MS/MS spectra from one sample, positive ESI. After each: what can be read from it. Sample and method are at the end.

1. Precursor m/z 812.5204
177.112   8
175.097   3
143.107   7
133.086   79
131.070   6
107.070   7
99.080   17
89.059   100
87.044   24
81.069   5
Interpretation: C36H78NO18+; most likely C36H74O18 as [M+NH4]+. No structure assigned. Likely class: Organooxygen compounds. It comes off at 9.8 min.
Candidates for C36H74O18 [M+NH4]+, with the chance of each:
- CCC(COCCOCCOCCOCCOCCO)(COCCOCCOCCOCCOCCO)COCCOCCOCCOCCOCCO 0.30
- CCC(COCCOCCOCCOCCO)(COCCOCCOCCOCCO)COCCOCCOCCOCCOCCOCCOCCO (in silico) 0.05
- CCC(CO)(COCCOCCOCCOCCOCCOCCOCCO)COCCOCCOCCOCCOCCOCCOCCOCCO (in silico) 0.04
- none of these 0.61
Peaks:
- 81.069 = C6H9+
- 87.044 = C4H7O2+
- 89.059 = C4H9O2+
- 99.080 = C6H11O+
- 107.070 = C4H11O3+
- 131.070 = C6H11O3+
- 133.086 = C6H13O3+
- 143.107 = C8H15O2+
- 177.112 = C8H17O4+

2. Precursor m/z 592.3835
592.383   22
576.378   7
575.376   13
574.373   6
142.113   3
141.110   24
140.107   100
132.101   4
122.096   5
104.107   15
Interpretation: Composition C33H54NO8+; not identified further. It comes off at 9.9 min.
Peaks:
- 104.107 = C5H14NO+
- 122.096 = C8H12N+
- 140.107 = C8H14NO+
- 574.373 = C33H52NO7+
- 592.383 = precursor

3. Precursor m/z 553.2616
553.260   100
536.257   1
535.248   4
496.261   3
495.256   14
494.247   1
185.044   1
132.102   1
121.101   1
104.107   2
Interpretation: C26H42NaO11+; most likely C26H42O11 as [M+Na]+. No structure assigned. It comes off at 12.4 min.
Peaks:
- 121.101 = C9H13+
- 185.044 = C8H9O5+
- 535.248 = C26H40NaO10+
- 553.260 = precursor

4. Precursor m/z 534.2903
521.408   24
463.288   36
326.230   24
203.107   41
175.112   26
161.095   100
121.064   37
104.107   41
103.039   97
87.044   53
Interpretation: Composition C25H44NO11+; not identified further. Another ion of the same compound would help confirm this. It comes off at 11.6 min.
Peaks:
- 87.044 = C4H7O2+
- 103.039 = C4H7O3+
- 121.064 = C8H9O+
- 161.095 = C11H13O+
- 175.112 = C12H15O+
- 203.107 = C13H15O2+
- 463.288 = C23H43O9+

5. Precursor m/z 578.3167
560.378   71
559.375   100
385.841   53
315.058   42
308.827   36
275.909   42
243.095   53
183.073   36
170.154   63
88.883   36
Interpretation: Not annotated. It comes off at 11.8 min.

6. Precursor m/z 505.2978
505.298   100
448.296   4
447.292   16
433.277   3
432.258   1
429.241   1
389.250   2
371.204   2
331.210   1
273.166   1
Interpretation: C23H46NaO10+; most likely C23H46O10 as [M+Na]+. No structure assigned. It comes off at 12.0 min.
Candidates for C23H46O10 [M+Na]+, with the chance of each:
- CC(O)COC(C)COC(C)COC(C)COC(C)COC(C)COC(C)COCC(=O)O (in silico) 0.12
- CC(CO)OCC(C)OCC(C)OCC(C)OCC(C)OCC(C)OCC(C)OCC(=O)O (in silico) 0.07
- none of these 0.81
Peaks:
- 273.166 = C12H26NaO5+
- 371.204 = C17H32NaO7+
- 389.250 = C18H38NaO7+
- 505.298 = precursor

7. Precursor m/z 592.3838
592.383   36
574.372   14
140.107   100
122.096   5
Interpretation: Composition C33H54NO8+; not identified further. It comes off at 10.3 min.
Peaks:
- 122.096 = C8H12N+
- 140.107 = C8H14NO+
- 574.372 = C33H52NO7+
- 592.383 = precursor

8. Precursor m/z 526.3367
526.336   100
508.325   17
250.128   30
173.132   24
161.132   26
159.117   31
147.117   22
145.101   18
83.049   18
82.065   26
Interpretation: Composition C28H48NO8+; not identified further. It comes off at 11.1 min.
Peaks:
- 82.065 = C5H8N+
- 83.049 = C5H7O+
- 145.101 = C11H13+
- 147.117 = C11H15+
- 159.117 = C12H15+
- 161.132 = C12H17+
- 173.132 = C13H17+
- 250.128 = C10H20NO6+
- 508.325 = C28H46NO7+
- 526.336 = precursor

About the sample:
Source: Ostreopsis
Mass spectrometer: LTQ Orbitrap Elite
Method: high m/z range
Material: culture supernatant
Extract: PPL solid phase extraction at pH 8
Title: Non-targted LC-MS/MS of Ostreopsis exometabolome from culture PPL extracts and PLTX standard
Keywords: Ostreopsis, DOM, exometabolome
